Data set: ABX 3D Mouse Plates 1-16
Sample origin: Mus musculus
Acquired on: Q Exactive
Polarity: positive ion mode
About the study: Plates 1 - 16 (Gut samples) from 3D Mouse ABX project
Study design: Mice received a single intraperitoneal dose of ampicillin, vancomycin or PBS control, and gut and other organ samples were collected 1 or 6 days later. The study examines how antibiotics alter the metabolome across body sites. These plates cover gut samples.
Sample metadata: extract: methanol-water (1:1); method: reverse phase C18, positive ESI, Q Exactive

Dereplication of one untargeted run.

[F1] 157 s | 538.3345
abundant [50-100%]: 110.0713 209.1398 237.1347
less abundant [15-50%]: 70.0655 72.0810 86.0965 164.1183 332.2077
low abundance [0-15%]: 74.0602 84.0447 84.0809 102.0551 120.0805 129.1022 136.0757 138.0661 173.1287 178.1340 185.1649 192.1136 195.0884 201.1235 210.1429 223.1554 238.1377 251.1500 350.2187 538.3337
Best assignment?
Ion C25H44N7O6+, likely [M+H]+ of C25H43N7O6; structure open. Class: Polypeptides. (p = 0.96).
Peaks: 538.3337 C25H44N7O6+ (precursor) | 350.2187 C17H28N5O3+ | 237.1347 C11H17N4O2+ | 223.1554 C11H19N4O+ | 209.1398 C10H17N4O+ | 201.1235 C9H17N2O3+ | 192.1136 C10H14N3O+ | 185.1649 C10H21N2O+ | 173.1287 C8H17N2O2+ | 164.1183 C9H14N3+ | 138.0661 C6H8N3O+ | 136.0757 C8H10NO+ | 129.1022 C6H13N2O+ | 120.0805 C8H10N+ | 110.0713 C5H8N3+ | 102.0551 C4H8NO2+ | 86.0965 C5H12N+ | 84.0809 C5H10N+ | 84.0447 C4H6NO+ | 74.0602 C3H8NO+ | 72.0810 C4H10N+ | 70.0655 C4H8N+

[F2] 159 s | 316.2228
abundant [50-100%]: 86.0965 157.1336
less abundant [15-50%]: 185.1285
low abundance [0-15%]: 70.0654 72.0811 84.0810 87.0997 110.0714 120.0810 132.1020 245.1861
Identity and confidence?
Ion C15H30N3O4+, likely [M+H]+ of C15H29N3O4; structure open. (p = 1.00).
Peaks: 185.1285 C9H17N2O2+ | 157.1336 C8H17N2O+ | 132.1020 C6H14NO2+ | 120.0810 C8H10N+ | 86.0965 C5H12N+ | 70.0654 C4H8N+
Structure candidates for C15H29N3O4 [M+H]+, most likely first: Ala-Ile-Ile, CCC(C)C(NC(=O)C(NC(=O)C(C)N)C(C)CC)C(=O)O (0.08) | Ala-Ile-Leu, CCC(C)C(NC(=O)C(C)N)C(=O)NC(CC(C)C)C(=O)O (0.06) | Ala-Leu-Ile, CCC(C)C(NC(=O)C(CC(C)C)NC(=O)C(C)N)C(=O)O (0.05) | Ala-Leu-Leu, CC(C)CC(NC(=O)C(CC(C)C)NC(=O)C(C)N)C(=O)O (0.03) | other (0.78)

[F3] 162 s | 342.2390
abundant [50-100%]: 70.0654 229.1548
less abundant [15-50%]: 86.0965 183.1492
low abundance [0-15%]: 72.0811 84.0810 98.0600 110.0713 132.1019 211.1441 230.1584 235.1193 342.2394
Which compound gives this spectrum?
[M+H]+ of diprotin A (C17H31N3O4); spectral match. O=C(O)C(NC(=O)C1CCCN1C(=O)C(N)C(C)CC)C(C)CC Regioisomers cannot be ruled out by MS2.
Peaks: 342.2394 C17H32N3O4+ (precursor) | 229.1548 C11H21N2O3+ | 211.1441 C11H19N2O2+ | 183.1492 C10H19N2O+ | 132.1019 C6H14NO2+ | 98.0600 C5H8NO+ | 86.0965 C5H12N+ | 84.0810 C5H10N+ | 72.0811 C4H10N+ | 70.0654 C4H8N+

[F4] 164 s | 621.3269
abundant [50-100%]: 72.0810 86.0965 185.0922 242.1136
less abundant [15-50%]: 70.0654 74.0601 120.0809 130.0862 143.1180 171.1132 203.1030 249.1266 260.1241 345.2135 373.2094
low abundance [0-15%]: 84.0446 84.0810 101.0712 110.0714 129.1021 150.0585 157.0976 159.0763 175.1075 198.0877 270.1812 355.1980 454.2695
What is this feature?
Ion C26H49N6O9S+, likely [M+H]+ of C26H48N6O9S; structure open. (p = 0.97).
Peaks: 454.2695 C18H40N5O6S+ | 373.2094 C16H29N4O6+ | 345.2135 C15H29N4O5+ | 270.1812 C13H24N3O3+ | 260.1241 C10H18N3O5+ | 242.1136 C10H16N3O4+ | 203.1030 C8H15N2O4+ | 198.0877 C8H12N3O3+ | 185.0922 C8H13N2O3+ | 175.1075 C7H15N2O3+ | 171.1132 C8H15N2O2+ | 159.0763 C6H11N2O3+ | 157.0976 C7H13N2O2+ | 150.0585 C5H12NO2S+ | 143.1180 C7H15N2O+ | 130.0862 C6H12NO2+ | 129.1021 C6H13N2O+ | 120.0809 C8H10N+ | 110.0714 C5H8N3+ | 101.0712 C4H9N2O+ | 86.0965 C5H12N+ | 84.0810 C5H10N+ | 84.0446 C4H6NO+ | 74.0601 C3H8NO+ | 72.0810 C4H10N+ | 70.0654 C4H8N+

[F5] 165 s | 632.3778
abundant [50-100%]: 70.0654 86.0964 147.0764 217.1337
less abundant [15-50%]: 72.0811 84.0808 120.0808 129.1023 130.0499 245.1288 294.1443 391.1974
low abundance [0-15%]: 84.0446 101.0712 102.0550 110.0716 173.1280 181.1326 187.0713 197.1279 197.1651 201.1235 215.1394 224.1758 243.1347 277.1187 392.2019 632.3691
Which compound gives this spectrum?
Ion C31H50N7O7+, likely [M+H]+ of C31H49N7O7; structure open. (p = 0.91).
Peaks: 391.1974 C19H27N4O5+ | 294.1443 C14H20N3O4+ | 245.1288 C14H17N2O2+ | 217.1337 C13H17N2O+ | 215.1394 C10H19N2O3+ | 201.1235 C9H17N2O3+ | 173.1280 C8H17N2O2+ | 147.0764 C5H11N2O3+ | 130.0499 C5H8NO3+ | 129.1023 C6H13N2O+ | 120.0808 C8H10N+ | 110.0716 C5H8N3+ | 102.0550 C4H8NO2+ | 86.0964 C5H12N+ | 84.0808 C5H10N+ | 84.0446 C4H6NO+ | 72.0811 C4H10N+ | 70.0654 C4H8N+

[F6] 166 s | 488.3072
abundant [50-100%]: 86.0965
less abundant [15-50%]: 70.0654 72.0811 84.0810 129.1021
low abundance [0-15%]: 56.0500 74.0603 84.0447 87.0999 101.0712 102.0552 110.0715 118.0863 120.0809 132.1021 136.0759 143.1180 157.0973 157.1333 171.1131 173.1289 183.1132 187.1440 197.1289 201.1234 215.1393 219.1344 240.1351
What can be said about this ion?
Ion formula C22H42N5O7+; adduct and structure open. Another ion of the same compound would help confirm this. (p = 0.94).
Peaks: 219.1344 C9H19N2O4+ | 215.1393 C10H19N2O3+ | 201.1234 C9H17N2O3+ | 197.1289 C10H17N2O2+ | 183.1132 C9H15N2O2+ | 173.1289 C8H17N2O2+ | 171.1131 C8H15N2O2+ | 157.0973 C7H13N2O2+ | 143.1180 C7H15N2O+ | 136.0759 C8H10NO+ | 132.1021 C6H14NO2+ | 129.1021 C6H13N2O+ | 120.0809 C8H10N+ | 118.0863 C5H12NO2+ | 110.0715 C5H8N3+ | 102.0552 C4H8NO2+ | 101.0712 C4H9N2O+ | 86.0965 C5H12N+ | 84.0810 C5H10N+ | 84.0447 C4H6NO+ | 74.0603 C3H8NO+ | 72.0811 C4H10N+ | 70.0654 C4H8N+

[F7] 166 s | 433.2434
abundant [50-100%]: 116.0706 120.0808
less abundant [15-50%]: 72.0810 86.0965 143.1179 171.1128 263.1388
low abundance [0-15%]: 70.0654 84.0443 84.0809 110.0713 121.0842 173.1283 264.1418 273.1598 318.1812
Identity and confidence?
Ion C22H33N4O5+, likely [M+H]+ of C22H32N4O5; structure open. (p = 0.99).
Peaks: 318.1812 C17H24N3O3+ | 273.1598 C16H21N2O2+ | 263.1388 C14H19N2O3+ | 171.1128 C8H15N2O2+ | 143.1179 C7H15N2O+ | 120.0808 C8H10N+ | 116.0706 C5H10NO2+ | 86.0965 C5H12N+ | 72.0810 C4H10N+ | 70.0654 C4H8N+
Structure candidates for C22H32N4O5 [M+H]+, most likely first: CC(N)C(=O)NC(C(=O)NC(Cc1ccccc1)C(=O)N1CCCC1C(=O)O)C(C)C (in silico) (0.14) | other (0.86)

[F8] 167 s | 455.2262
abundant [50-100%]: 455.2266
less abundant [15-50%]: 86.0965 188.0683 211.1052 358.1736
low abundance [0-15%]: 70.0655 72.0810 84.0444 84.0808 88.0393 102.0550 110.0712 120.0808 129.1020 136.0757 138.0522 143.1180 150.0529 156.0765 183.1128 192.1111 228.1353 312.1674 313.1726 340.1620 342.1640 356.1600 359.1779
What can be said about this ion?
Ion C22H32N4NaO5+, likely [M+Na]+ of C22H32N4O5; structure open. (p = 0.98).
Peaks: 455.2266 C22H32N4NaO5+ (precursor) | 358.1736 C17H25N3NaO4+ (C5H7NO lost) | 340.1620 C17H23N3NaO3+ | 312.1674 C16H23N3NaO2+ | 211.1052 C8H16N2NaO3+ | 188.0683 C9H11NNaO2+ | 150.0529 C6H9NNaO2+ | 143.1180 C7H15N2O+ | 138.0522 C5H9NNaO2+ | 136.0757 C8H10NO+ | 129.1020 C6H13N2O+ | 120.0808 C8H10N+ | 110.0712 C5H8N3+ | 102.0550 C4H8NO2+ | 86.0965 C5H12N+ | 84.0808 C5H10N+ | 84.0444 C4H6NO+ | 72.0810 C4H10N+ | 70.0655 C4H8N+
